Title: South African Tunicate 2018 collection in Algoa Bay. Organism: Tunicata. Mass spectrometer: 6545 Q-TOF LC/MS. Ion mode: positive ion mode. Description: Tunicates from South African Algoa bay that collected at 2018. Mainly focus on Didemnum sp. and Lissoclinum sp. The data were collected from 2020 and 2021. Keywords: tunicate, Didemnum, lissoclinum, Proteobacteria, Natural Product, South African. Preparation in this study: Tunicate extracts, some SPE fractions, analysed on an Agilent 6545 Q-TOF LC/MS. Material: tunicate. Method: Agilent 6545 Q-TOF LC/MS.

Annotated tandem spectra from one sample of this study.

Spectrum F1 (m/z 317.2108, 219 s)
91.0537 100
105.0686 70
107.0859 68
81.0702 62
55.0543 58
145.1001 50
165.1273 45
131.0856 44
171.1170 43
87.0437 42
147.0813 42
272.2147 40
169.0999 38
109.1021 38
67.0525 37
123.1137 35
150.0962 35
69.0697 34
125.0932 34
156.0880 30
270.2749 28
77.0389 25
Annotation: Composition C20H29O3+; not identified further. Estimated probability 1.00.
Peak assignments: m/z 55.0543 C4H7+; m/z 69.0697 C5H9+; m/z 77.0389 C6H5+; m/z 81.0702 C6H9+; m/z 87.0437 C4H7O2+; m/z 91.0537 C7H7+; m/z 107.0859 C8H11+; m/z 131.0856 C10H11+ (loss of C10H18O3); m/z 145.1001 C11H13+ (loss of C9H16O3); m/z 147.0813 C10H11O+ (loss of C10H18O2); m/z 165.1273 C11H17O+ (loss of C9H12O2); m/z 171.1170 C13H15+ (loss of C7H14O3); m/z 272.2147 C19H28O+•

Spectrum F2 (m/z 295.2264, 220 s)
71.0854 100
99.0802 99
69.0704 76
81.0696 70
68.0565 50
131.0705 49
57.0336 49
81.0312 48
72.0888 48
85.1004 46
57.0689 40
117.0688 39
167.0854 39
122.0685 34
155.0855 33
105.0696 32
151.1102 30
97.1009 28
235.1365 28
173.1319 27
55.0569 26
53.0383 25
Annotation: Composition C18H31O3+; not identified further. Estimated probability 1.00.
Peak assignments: m/z 53.0383 C4H5+; m/z 57.0336 C3H5O+; m/z 57.0689 C4H9+; m/z 69.0704 C5H9+; m/z 71.0854 C5H11+; m/z 81.0696 C6H9+; m/z 85.1004 C6H13+; m/z 97.1009 C7H13+ (loss of C11H18O3); m/z 99.0802 C6H11O+ (loss of C12H20O2); m/z 105.0696 C8H9+ (loss of C10H22O3); m/z 117.0688 C9H9+ (loss of C9H22O3); m/z 131.0705 C6H11O3+ (loss of C12H20); m/z 155.0855 C12H11+ (loss of C6H20O3)

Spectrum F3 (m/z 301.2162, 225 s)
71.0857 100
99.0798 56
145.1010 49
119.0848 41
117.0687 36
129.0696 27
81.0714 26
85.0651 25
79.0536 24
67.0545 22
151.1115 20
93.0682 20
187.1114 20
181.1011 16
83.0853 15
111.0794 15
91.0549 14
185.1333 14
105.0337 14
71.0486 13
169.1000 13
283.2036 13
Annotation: Composition C20H29O2+; not identified further. Estimated probability 0.98.
Peak assignments: m/z 67.0545 C5H7+; m/z 71.0486 C4H7O+; m/z 71.0857 C5H11+; m/z 79.0536 C6H7+; m/z 83.0853 C6H11+; m/z 85.0651 C5H9O+; m/z 91.0549 C7H7+; m/z 99.0798 C6H11O+; m/z 105.0337 C7H5O+ (loss of C13H24O); m/z 119.0848 C9H11+ (loss of C11H18O2); m/z 129.0696 C10H9+ (loss of C10H20O2); m/z 145.1010 C11H13+ (loss of C9H16O2); m/z 151.1115 C10H15O+ (loss of C10H14O); m/z 185.1333 C14H17+ (loss of C6H12O2); m/z 187.1114 C13H15O+ (loss of C7H14O)

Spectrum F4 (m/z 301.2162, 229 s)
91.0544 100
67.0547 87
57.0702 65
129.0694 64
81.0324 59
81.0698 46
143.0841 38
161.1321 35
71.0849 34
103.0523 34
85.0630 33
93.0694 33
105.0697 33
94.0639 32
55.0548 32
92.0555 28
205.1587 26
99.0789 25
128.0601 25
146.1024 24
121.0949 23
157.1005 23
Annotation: Composition C20H29O2+; not identified further. Estimated probability 1.00.
Peak assignments: m/z 55.0548 C4H7+; m/z 57.0702 C4H9+; m/z 67.0547 C5H7+; m/z 71.0849 C5H11+; m/z 81.0698 C6H9+; m/z 91.0544 C7H7+; m/z 93.0694 C7H9+; m/z 105.0697 C8H9+ (loss of C12H20O2); m/z 129.0694 C10H9+ (loss of C10H20O2); m/z 157.1005 C12H13+ (loss of C8H16O2); m/z 161.1321 C12H17+ (loss of C8H12O2); m/z 205.1587 C14H21O+ (loss of C6H8O)

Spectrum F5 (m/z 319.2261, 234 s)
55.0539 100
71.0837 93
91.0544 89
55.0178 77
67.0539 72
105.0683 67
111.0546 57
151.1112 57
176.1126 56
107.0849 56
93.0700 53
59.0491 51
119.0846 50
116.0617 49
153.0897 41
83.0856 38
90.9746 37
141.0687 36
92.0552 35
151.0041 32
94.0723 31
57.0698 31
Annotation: Composition C20H31O3+; not identified further. Estimated probability 0.91.
Peak assignments: m/z 55.0178 C3H3O+; m/z 55.0539 C4H7+; m/z 57.0698 C4H9+; m/z 59.0491 C3H7O+; m/z 67.0539 C5H7+; m/z 83.0856 C6H11+; m/z 91.0544 C7H7+; m/z 93.0700 C7H9+; m/z 107.0849 C8H11+; m/z 116.0617 C9H8+•; m/z 119.0846 C9H11+; m/z 151.1112 C10H15O+ (loss of C10H16O2)

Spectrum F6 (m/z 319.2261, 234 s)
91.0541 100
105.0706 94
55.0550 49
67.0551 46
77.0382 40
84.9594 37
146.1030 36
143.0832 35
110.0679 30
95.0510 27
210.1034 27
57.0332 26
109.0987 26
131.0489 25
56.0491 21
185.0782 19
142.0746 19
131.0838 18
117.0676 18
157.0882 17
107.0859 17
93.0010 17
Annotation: Composition C20H31O3+; not identified further. Estimated probability 1.00.
Peak assignments: m/z 55.0550 C4H7+; m/z 57.0332 C3H5O+; m/z 67.0551 C5H7+; m/z 77.0382 C6H5+; m/z 91.0541 C7H7+; m/z 105.0706 C8H9+; m/z 107.0859 C8H11+; m/z 131.0489 C9H7O+ (loss of C11H24O2)

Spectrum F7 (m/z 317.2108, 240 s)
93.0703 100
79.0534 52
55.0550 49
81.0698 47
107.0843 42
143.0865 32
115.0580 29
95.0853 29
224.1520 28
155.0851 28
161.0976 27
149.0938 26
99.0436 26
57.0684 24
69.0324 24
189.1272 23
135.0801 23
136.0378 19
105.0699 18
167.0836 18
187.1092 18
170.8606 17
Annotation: Composition C20H29O3+; not identified further. Estimated probability 0.99.
Peak assignments: m/z 55.0550 C4H7+; m/z 79.0534 C6H7+; m/z 81.0698 C6H9+; m/z 93.0703 C7H9+; m/z 95.0853 C7H11+; m/z 99.0436 C5H7O2+; m/z 105.0699 C8H9+; m/z 135.0801 C9H11O+ (loss of C11H18O2); m/z 155.0851 C12H11+ (loss of C8H18O3); m/z 189.1272 C13H17O+ (loss of C7H12O2)
Candidates for C20H28O3 [M+H]+, with the chance of each: 9% Petasin, C=C(C)C1CC2(C)C(=CC1=O)CCC(OC(=O)C(C)=CC)C2C; 5% Cinerin i, CC=CCC1=C(C)C(OC(=O)C2C(C=C(C)C)C2(C)C)CC1=O; 86% other

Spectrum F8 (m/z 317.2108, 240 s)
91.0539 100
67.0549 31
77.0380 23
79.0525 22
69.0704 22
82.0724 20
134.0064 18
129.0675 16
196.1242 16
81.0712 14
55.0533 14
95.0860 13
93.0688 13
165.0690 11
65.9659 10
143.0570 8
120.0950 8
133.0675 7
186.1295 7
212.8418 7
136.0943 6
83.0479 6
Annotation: Composition C20H29O3+; not identified further. Estimated probability 0.99.
Peak assignments: m/z 55.0533 C4H7+; m/z 67.0549 C5H7+; m/z 69.0704 C5H9+; m/z 77.0380 C6H5+; m/z 91.0539 C7H7+; m/z 95.0860 C7H11+; m/z 165.0690 C13H9+ (loss of C7H20O3); m/z 196.1242 C15H16+•
Candidates for C20H32O5 [M+H-2H2O]+, with the chance of each: 18% PGI2, CCCCCC(O)C=CC1C(O)CC2OC(=CCCCC(=O)O)CC21; 5% Prostaglandin E2, CCCCCC(O)C=CC1C(O)CC(=O)C1CC=CCCCC(=O)O; 5% Prostaglandin H2, CCCCCC(O)C=CC1C2CC(OO2)C1CC=CCCCC(=O)O; 5% PGD2 (LMFA03010004), CCCCCC(O)C=CC1C(=O)CC(O)C1CC=CCCCC(=O)O; 67% other

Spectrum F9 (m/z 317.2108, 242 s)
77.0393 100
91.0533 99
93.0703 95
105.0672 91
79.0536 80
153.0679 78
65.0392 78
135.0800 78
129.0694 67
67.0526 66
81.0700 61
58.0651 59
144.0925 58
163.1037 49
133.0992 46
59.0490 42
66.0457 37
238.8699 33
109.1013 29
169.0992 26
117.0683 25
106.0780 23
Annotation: Composition C20H29O3+; not identified further. Estimated probability 0.98.
Peak assignments: m/z 59.0490 C3H7O+; m/z 65.0392 C5H5+; m/z 77.0393 C6H5+; m/z 79.0536 C6H7+; m/z 81.0700 C6H9+; m/z 91.0533 C7H7+; m/z 93.0703 C7H9+; m/z 106.0780 C8H10+•; m/z 109.1013 C8H13+; m/z 129.0694 C10H9+ (loss of C10H20O3); m/z 135.0800 C9H11O+ (loss of C11H18O2); m/z 144.0925 C11H12+•

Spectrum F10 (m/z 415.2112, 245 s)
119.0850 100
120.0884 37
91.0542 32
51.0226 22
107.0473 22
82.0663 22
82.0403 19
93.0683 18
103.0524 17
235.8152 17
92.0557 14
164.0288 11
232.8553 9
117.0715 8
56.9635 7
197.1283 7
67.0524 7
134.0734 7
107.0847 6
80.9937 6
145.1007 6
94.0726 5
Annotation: Composition C24H31O6+; not identified further. Estimated probability 0.95.
Peak assignments: m/z 51.0226 C4H3+; m/z 91.0542 C7H7+; m/z 107.0847 C8H11+; m/z 119.0850 C9H11+; m/z 145.1007 C11H13+

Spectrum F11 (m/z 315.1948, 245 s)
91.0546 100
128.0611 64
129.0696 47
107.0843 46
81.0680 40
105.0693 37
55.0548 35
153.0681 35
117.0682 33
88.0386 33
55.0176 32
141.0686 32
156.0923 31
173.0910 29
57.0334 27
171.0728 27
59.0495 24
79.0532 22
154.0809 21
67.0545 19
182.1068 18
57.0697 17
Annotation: Composition C20H27O3+; not identified further. Estimated probability 0.99.
Peak assignments: m/z 55.0176 C3H3O+; m/z 55.0548 C4H7+; m/z 57.0334 C3H5O+; m/z 57.0697 C4H9+; m/z 59.0495 C3H7O+; m/z 67.0545 C5H7+; m/z 79.0532 C6H7+; m/z 91.0546 C7H7+; m/z 105.0693 C8H9+; m/z 128.0611 C10H8+•; m/z 129.0696 C10H9+ (loss of C10H18O3); m/z 156.0923 C12H12+•

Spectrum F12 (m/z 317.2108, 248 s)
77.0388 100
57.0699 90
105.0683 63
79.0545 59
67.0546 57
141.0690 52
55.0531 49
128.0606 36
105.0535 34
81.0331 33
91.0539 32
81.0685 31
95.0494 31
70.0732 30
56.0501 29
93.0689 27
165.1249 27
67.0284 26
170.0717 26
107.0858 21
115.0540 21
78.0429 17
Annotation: Composition C20H29O3+; not identified further. Estimated probability 0.99.
Peak assignments: m/z 57.0699 C4H9+; m/z 67.0546 C5H7+; m/z 77.0388 C6H5+; m/z 79.0545 C6H7+; m/z 81.0331 C5H5O+; m/z 91.0539 C7H7+; m/z 93.0689 C7H9+; m/z 95.0494 C6H7O+; m/z 107.0858 C8H11+; m/z 115.0540 C9H7+; m/z 141.0690 C11H9+ (loss of C9H20O3); m/z 170.0717 C12H10O+•
Candidates, with the chance of each: 5% Prostaglandin H2, CCCCCC(O)C=CC1C2CC(OO2)C1CC=CCCCC(=O)O as [M+H-2H2O]+; 4% 15-deoxy-PGJ2, CCCCCC=CC=C1C(=O)C=CC1CC=CCCCC(=O)O as [M+H]+; 3% PGI2, CCCCCC(O)C=CC1C(O)CC2OC(=CCCCC(=O)O)CC21 as [M+H-2H2O]+; 88% other

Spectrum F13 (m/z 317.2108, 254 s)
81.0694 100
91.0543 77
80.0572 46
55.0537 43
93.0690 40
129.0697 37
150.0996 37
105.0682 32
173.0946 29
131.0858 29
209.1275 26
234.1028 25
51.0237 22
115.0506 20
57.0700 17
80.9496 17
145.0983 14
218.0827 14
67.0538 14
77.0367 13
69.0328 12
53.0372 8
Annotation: Composition C20H29O3+; not identified further. Estimated probability 0.99.
Peak assignments: m/z 51.0237 C4H3+; m/z 55.0537 C4H7+; m/z 57.0700 C4H9+; m/z 67.0538 C5H7+; m/z 69.0328 C4H5O+; m/z 81.0694 C6H9+; m/z 91.0543 C7H7+; m/z 93.0690 C7H9+; m/z 129.0697 C10H9+ (loss of C10H20O3); m/z 131.0858 C10H11+ (loss of C10H18O3)

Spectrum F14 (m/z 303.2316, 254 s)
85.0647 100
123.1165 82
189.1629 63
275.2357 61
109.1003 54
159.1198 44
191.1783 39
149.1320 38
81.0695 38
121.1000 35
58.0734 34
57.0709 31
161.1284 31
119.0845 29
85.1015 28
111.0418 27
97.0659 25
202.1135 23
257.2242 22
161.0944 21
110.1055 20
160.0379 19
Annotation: Composition C20H31O2+; not identified further. Estimated probability 1.00.
Peak assignments: m/z 81.0695 C6H9+; m/z 85.0647 C5H9O+; m/z 85.1015 C6H13+; m/z 109.1003 C8H13+ (loss of C12H18O2); m/z 119.0845 C9H11+ (loss of C11H20O2); m/z 123.1165 C9H15+ (loss of C11H16O2); m/z 149.1320 C11H17+ (loss of C9H14O2); m/z 189.1629 C14H21+ (loss of C6H10O2); m/z 191.1783 C14H23+ (loss of C6H8O2); m/z 275.2357 C19H31O+ (loss of CO)
Candidates for C20H30O2 [M+H]+, with the chance of each: 8% peretinoin, CC(C)=CCCC(C)=CCCC(C)=CC=CC(C)=CC(=O)O; 5% (5xi,9xi,13alpha)-Pimara-7,15-dien-18-oic acid, C=CC1(C)CCC2C(=CCC3C(C)(C(=O)O)CCCC23C)C1; 87% other

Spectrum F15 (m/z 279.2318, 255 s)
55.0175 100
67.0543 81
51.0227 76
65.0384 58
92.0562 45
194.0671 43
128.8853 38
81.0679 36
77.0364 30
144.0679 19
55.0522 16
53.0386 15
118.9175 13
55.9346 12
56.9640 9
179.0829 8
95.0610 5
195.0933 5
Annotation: Composition C18H31O2+; not identified further. Estimated probability 0.91.
Peak assignments: m/z 51.0227 C4H3+; m/z 53.0386 C4H5+; m/z 55.0175 C3H3O+; m/z 65.0384 C5H5+; m/z 67.0543 C5H7+
Candidates for C18H34O4 [M+H-2H2O]+, with the chance of each: 30% Dibutyl sebacate, CCCCOC(=O)CCCCCCCCC(=O)OCCCC; 70% other

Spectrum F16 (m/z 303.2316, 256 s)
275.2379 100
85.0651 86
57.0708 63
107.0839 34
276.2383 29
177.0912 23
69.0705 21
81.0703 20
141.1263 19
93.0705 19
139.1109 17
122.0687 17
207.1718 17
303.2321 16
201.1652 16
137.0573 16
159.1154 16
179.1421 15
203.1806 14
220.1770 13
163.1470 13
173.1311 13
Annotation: Composition C20H31O2+; not identified further. Estimated probability 0.96.
Peak assignments: m/z 57.0708 C4H9+; m/z 69.0705 C5H9+; m/z 81.0703 C6H9+; m/z 85.0651 C5H9O+; m/z 93.0705 C7H9+; m/z 139.1109 C9H15O+ (loss of C11H16O); m/z 141.1263 C9H17O+ (loss of C11H14O); m/z 177.0912 C11H13O2+ (loss of C9H18); m/z 179.1421 C12H19O+ (loss of C8H12O); m/z 275.2379 C19H31O+ (loss of CO); m/z 303.2321 precursor

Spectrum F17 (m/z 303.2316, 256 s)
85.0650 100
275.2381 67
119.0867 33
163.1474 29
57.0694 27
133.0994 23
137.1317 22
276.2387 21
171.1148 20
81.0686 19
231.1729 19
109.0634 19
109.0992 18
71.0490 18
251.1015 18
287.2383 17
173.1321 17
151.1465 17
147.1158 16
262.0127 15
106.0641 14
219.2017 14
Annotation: Composition C20H31O2+; not identified further. Estimated probability 1.00.
Peak assignments: m/z 57.0694 C4H9+; m/z 71.0490 C4H7O+; m/z 85.0650 C5H9O+; m/z 137.1317 C10H17+ (loss of C10H14O2); m/z 147.1158 C11H15+ (loss of C9H16O2); m/z 163.1474 C12H19+ (loss of C8H12O2); m/z 173.1321 C13H17+ (loss of C7H14O2); m/z 231.1729 C16H23O+ (loss of C4H8O); m/z 275.2381 C19H31O+ (loss of CO)

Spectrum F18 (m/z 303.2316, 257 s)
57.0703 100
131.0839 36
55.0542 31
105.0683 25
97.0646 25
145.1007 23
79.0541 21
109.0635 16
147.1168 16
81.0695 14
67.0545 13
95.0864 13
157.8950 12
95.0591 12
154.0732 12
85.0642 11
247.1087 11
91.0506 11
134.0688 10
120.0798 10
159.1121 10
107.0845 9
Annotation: Composition C20H31O2+; not identified further. Estimated probability 1.00.
Peak assignments: m/z 55.0542 C4H7+; m/z 57.0703 C4H9+; m/z 67.0545 C5H7+; m/z 79.0541 C6H7+; m/z 81.0695 C6H9+; m/z 85.0642 C5H9O+; m/z 95.0864 C7H11+; m/z 97.0646 C6H9O+; m/z 107.0845 C8H11+ (loss of C12H20O2); m/z 145.1007 C11H13+ (loss of C9H18O2); m/z 147.1168 C11H15+ (loss of C9H16O2)

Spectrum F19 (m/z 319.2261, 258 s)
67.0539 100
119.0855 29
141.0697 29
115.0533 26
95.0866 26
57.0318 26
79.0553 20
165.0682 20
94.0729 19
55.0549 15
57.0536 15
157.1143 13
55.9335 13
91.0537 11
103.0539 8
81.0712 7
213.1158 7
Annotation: Composition C20H31O3+; not identified further. Estimated probability 0.91.
Peak assignments: m/z 55.0549 C4H7+; m/z 67.0539 C5H7+; m/z 91.0537 C7H7+; m/z 103.0539 C8H7+; m/z 115.0533 C9H7+; m/z 119.0855 C9H11+; m/z 141.0697 C11H9+ (loss of C9H22O3)

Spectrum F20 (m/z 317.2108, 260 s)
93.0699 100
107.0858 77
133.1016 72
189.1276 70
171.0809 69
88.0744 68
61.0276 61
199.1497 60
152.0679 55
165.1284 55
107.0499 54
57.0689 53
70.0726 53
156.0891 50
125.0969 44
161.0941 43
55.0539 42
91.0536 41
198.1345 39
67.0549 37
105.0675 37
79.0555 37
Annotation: Composition C20H29O3+; not identified further. Estimated probability 0.98.
Peak assignments: m/z 55.0539 C4H7+; m/z 57.0689 C4H9+; m/z 61.0276 C2H5O2+; m/z 67.0549 C5H7+; m/z 91.0536 C7H7+; m/z 93.0699 C7H9+; m/z 107.0499 C7H7O+; m/z 107.0858 C8H11+; m/z 125.0969 C8H13O+ (loss of C12H16O2); m/z 133.1016 C10H13+ (loss of C10H16O3); m/z 171.0809 C12H11O+ (loss of C8H18O2); m/z 189.1276 C13H17O+ (loss of C7H12O2)
Candidates, with the chance of each: 9% Petasin, C=C(C)C1CC2(C)C(=CC1=O)CCC(OC(=O)C(C)=CC)C2C as [M+H]+; 4% PGI2, CCCCCC(O)C=CC1C(O)CC2OC(=CCCCC(=O)O)CC21 as [M+H-2H2O]+; 87% other

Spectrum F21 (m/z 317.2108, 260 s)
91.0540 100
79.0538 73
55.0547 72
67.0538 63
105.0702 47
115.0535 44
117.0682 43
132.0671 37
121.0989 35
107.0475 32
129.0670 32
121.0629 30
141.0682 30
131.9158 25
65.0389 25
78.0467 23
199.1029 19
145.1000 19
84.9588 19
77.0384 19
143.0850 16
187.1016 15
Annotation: Composition C20H29O3+; not identified further. Estimated probability 1.00.
Peak assignments: m/z 55.0547 C4H7+; m/z 65.0389 C5H5+; m/z 67.0538 C5H7+; m/z 77.0384 C6H5+; m/z 78.0467 C6H6+•; m/z 79.0538 C6H7+; m/z 91.0540 C7H7+; m/z 105.0702 C8H9+; m/z 115.0535 C9H7+; m/z 143.0850 C11H11+ (loss of C9H18O3)
Candidates, with the chance of each: 19% 15-deoxy-PGJ2, CCCCCC=CC=C1C(=O)C=CC1CC=CCCCC(=O)O as [M+H]+; 7% PGI2, CCCCCC(O)C=CC1C(O)CC2OC(=CCCCC(=O)O)CC21 as [M+H-2H2O]+; 3% 12-deoxy-J2-IsoP, CCCCCC=CCC=CC=C1C(=O)C=CC1CCCC(=O)O as [M+H]+; 71% other

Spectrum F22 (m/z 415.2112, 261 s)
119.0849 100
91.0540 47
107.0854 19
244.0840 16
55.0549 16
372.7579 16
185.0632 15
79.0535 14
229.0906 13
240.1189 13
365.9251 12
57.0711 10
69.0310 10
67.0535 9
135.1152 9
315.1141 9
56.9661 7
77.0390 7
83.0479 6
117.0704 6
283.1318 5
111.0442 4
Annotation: Composition C24H31O6+; not identified further. Estimated probability 0.99.
Peak assignments: m/z 55.0549 C4H7+; m/z 67.0535 C5H7+; m/z 77.0390 C6H5+; m/z 79.0535 C6H7+; m/z 91.0540 C7H7+; m/z 107.0854 C8H11+; m/z 111.0442 C6H7O2+; m/z 117.0704 C9H9+; m/z 119.0849 C9H11+; m/z 283.1318 C18H19O3+ (loss of C6H12O3)
Candidates for C24H32O7 [M+H-H2O]+, with the chance of each: 30% Schizandrin, COc1cc2c(c(OC)c1OC)-c1c(cc(OC)c(OC)c1OC)CC(C)(O)C(C)C2; 70% other

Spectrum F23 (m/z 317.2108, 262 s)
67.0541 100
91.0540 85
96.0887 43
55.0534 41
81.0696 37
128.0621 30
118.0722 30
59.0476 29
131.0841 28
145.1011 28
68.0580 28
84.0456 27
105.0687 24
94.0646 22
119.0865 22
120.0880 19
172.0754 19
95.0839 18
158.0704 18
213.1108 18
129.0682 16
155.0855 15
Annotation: Composition C20H29O3+; not identified further. Estimated probability 1.00.
Peak assignments: m/z 55.0534 C4H7+; m/z 67.0541 C5H7+; m/z 81.0696 C6H9+; m/z 91.0540 C7H7+; m/z 128.0621 C10H8+•; m/z 145.1011 C11H13+ (loss of C9H16O3); m/z 155.0855 C12H11+ (loss of C8H18O3)
Candidates, with the chance of each: 16% PGI2, CCCCCC(O)C=CC1C(O)CC2OC(=CCCCC(=O)O)CC21 as [M+H-2H2O]+; 6% PGD2 (LMFA03010004), CCCCCC(O)C=CC1C(=O)CC(O)C1CC=CCCCC(=O)O as [M+H-2H2O]+; 4% 15-deoxy-PGJ2, CCCCCC=CC=C1C(=O)C=CC1CC=CCCCC(=O)O as [M+H]+; 74% other

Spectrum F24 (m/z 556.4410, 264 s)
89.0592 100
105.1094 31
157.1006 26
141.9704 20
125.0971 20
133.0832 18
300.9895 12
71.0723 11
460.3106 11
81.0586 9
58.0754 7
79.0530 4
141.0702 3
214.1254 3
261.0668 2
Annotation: Ion C28H62NO9+, likely [M+NH4]+ of C28H58O9; structure open. Estimated probability 0.95.
Peak assignments: m/z 89.0592 C4H9O2+; m/z 157.1006 C12H13+
Candidates for C28H58O9 [M+NH4]+, with the chance of each: 45% Octaethylene glycol monododecyl ether, CCCCCCCCCCCCOCCOCCOCCOCCOCCOCCOCCOCCO; 3% CCCCCCOCCOCCOCCOCCOCCOCCOCCOCCOCCCCCC; 52% other

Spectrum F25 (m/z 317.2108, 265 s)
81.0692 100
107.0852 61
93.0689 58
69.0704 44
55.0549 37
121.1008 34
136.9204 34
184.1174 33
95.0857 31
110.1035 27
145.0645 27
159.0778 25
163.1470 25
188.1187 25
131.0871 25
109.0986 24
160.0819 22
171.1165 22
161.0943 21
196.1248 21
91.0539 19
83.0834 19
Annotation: Composition C20H29O3+; not identified further. Estimated probability 0.99.
Peak assignments: m/z 55.0549 C4H7+; m/z 69.0704 C5H9+; m/z 81.0692 C6H9+; m/z 91.0539 C7H7+; m/z 93.0689 C7H9+; m/z 95.0857 C7H11+; m/z 107.0852 C8H11+; m/z 121.1008 C9H13+ (loss of C11H16O3); m/z 145.0645 C10H9O+ (loss of C10H20O2); m/z 163.1470 C12H19+ (loss of C8H10O3); m/z 171.1165 C13H15+ (loss of C7H14O3); m/z 188.1187 C13H16O+•; m/z 196.1248 C15H16+•
Candidates for C20H28O3 [M+H]+, with the chance of each: 9% 5,6-epoxyretinoate, CC(C=CC12OC1(C)CCCC2(C)C)=CC=CC(C)=CC(=O)O; 4% hydroxyretinoate, CC(C=CC1=C(C)C(O)CCC1(C)C)=CC=CC(C)=CC(=O)O; 87% other
